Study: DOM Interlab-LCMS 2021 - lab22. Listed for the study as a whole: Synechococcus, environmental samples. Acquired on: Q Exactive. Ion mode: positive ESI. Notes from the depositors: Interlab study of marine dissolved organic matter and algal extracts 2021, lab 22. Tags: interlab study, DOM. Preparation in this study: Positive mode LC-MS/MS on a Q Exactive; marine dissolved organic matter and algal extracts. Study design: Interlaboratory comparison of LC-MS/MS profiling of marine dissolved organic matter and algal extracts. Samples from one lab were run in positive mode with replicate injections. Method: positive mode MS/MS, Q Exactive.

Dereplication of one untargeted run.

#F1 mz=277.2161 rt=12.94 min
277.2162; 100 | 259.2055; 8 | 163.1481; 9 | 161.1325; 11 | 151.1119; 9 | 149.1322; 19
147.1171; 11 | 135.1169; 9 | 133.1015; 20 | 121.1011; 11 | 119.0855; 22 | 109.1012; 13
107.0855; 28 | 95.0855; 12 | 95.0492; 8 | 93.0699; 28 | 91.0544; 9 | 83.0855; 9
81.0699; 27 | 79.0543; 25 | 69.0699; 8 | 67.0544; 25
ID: Fragment formulas: 107.0855 C8H11+, 93.0699 C7H9+, 81.0699 C6H9+. Composition C18H29O2+; not identified further. Estimated probability 1.00.

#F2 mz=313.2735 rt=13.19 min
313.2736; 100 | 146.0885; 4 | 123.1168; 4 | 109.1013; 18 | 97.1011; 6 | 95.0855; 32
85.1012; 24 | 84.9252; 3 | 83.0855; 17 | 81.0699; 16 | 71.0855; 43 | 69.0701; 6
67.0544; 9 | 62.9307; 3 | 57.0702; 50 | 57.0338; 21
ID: Fragments: 95.0855 C7H11+, 85.1012 C6H13+, 71.0855 C5H11+, 57.0702 C4H9+. Composition C19H37O3+; not identified further. Likely class: Glycerolipids. Estimated probability 1.00.

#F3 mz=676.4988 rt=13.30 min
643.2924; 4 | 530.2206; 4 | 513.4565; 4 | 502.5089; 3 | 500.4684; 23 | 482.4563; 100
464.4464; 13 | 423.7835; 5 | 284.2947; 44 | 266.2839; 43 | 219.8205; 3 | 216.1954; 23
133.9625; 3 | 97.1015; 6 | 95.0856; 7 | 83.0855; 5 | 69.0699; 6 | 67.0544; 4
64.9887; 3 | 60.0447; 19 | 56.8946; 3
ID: Peaks explained: 500.4684 C30H62NO4+, 482.4563 C30H60NO3+, 284.2947 C18H38NO+, 266.2839 C18H36N+, 216.1954 C12H26NO2+, 60.0447 C2H6NO+. Ion C36H70NO10+, likely [M+H]+ of C36H69NO10; structure open. Estimated probability 0.95.
Structure candidates for C36H69NO10 [M+H]+, most likely first: CCCCCCCCCCCCCCCC(O)C(COC1OC(C(=O)O)C(O)C(O)C1O)NC(=O)C(O)CCCCCCCCCC (in silico): 0.19; other: 0.81

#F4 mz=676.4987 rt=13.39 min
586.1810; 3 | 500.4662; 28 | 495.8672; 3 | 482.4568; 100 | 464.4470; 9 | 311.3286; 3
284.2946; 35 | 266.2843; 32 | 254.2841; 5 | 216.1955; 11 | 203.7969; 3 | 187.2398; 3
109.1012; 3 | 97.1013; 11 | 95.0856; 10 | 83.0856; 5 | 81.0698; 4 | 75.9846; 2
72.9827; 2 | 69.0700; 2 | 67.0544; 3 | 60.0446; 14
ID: Peaks explained: 482.4568 C30H60NO3+, 284.2946 C18H38NO+. Ion C36H70NO10+, likely [M+H]+ of C36H69NO10; structure open. Estimated probability 0.96.
Structure candidates for C36H69NO10 [M+H]+, most likely first: CCCCCCCCCCCCCCCC(O)C(COC1OC(C(=O)O)C(O)C(O)C1O)NC(=O)C(O)CCCCCCCCCC (in silico): 0.19; other: 0.81

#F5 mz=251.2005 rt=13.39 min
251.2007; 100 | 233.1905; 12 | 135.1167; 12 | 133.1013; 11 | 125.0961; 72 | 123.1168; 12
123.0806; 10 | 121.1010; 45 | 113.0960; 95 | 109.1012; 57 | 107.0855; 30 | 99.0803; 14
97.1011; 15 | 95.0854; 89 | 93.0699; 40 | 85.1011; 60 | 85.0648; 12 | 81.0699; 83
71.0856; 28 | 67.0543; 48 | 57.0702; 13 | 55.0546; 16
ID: Peaks explained: 125.0961 C8H13O+, 113.0960 C7H13O+, 109.1012 C8H13+, 95.0854 C7H11+, 85.1011 C6H13+, 81.0699 C6H9+. Composition C16H27O2+; not identified further. Estimated probability 1.00.

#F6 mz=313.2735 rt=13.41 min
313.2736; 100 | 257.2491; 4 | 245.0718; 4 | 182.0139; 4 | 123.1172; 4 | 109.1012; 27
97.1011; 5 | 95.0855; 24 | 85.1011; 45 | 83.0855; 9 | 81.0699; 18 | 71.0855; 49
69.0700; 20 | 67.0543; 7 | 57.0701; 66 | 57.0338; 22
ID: Composition C19H37O3+; not identified further. Likely class: Glycerolipids. Estimated probability 1.00.

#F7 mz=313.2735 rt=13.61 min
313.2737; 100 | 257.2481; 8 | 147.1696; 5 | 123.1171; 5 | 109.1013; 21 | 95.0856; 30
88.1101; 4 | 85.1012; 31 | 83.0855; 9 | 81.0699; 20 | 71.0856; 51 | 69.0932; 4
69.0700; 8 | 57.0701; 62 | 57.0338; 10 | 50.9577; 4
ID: Fragment formulas: 85.1012 C6H13+, 71.0856 C5H11+, 57.0701 C4H9+. Composition C19H37O3+; not identified further. Likely class: Glycerolipids. Estimated probability 1.00.

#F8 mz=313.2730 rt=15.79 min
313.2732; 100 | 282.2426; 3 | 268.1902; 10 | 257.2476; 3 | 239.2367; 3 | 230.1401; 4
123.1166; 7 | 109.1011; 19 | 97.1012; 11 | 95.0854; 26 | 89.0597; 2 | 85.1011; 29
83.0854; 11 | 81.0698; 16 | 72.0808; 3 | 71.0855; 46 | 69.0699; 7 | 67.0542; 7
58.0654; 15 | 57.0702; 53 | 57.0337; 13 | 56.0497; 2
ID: Main product ions: 109.1011 C8H13+, 95.0854 C7H11+, 85.1011 C6H13+, 81.0698 C6H9+, 71.0855 C5H11+, 57.0702 C4H9+. [M+H-H2O]+ of MG 16:0, C19H38O4. Estimated probability 0.90.

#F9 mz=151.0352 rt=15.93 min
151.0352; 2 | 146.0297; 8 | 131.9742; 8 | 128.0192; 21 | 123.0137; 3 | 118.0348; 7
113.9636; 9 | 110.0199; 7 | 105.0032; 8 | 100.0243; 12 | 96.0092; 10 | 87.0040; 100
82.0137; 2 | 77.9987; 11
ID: No annotation.

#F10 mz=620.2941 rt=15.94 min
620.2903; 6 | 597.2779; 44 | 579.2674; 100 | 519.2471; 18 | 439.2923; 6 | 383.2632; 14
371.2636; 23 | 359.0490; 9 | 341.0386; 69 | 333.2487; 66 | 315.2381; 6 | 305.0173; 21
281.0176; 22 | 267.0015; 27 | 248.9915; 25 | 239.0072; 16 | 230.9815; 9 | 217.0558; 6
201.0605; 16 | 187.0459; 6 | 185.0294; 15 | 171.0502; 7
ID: No confident match or formula.

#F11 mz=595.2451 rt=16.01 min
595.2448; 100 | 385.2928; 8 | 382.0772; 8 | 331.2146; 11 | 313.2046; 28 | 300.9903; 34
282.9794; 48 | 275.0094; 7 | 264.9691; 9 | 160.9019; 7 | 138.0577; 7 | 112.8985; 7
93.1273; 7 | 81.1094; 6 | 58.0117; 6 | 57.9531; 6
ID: No confident match or formula.

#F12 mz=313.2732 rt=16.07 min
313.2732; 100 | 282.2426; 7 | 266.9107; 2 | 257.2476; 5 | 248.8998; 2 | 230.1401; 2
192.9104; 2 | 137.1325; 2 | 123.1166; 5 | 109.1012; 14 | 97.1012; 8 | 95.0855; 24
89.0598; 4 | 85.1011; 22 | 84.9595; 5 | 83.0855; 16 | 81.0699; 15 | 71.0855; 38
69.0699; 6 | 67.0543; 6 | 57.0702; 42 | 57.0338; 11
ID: Fragment formulas: 95.0855 C7H11+, 85.1011 C6H13+, 71.0855 C5H11+, 57.0702 C4H9+. Composition C19H37O3+; not identified further. Estimated probability 1.00.

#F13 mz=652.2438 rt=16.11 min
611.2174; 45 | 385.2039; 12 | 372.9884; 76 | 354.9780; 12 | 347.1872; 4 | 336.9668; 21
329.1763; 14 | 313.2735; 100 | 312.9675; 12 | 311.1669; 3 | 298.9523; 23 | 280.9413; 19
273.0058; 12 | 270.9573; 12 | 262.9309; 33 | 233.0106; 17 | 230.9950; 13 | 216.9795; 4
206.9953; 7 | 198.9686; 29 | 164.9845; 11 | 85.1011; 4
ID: Unknown.

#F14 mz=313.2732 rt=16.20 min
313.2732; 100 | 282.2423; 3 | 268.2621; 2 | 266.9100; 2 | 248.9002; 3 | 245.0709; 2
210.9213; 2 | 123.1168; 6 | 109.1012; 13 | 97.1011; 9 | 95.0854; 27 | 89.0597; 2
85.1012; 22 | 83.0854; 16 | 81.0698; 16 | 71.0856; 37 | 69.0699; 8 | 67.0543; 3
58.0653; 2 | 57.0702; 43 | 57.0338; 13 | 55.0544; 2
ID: Assigned ions: 71.0856 C5H11+, 57.0702 C4H9+. Composition C19H37O3+; not identified further. Likely class: Glycerolipids. Estimated probability 1.00.
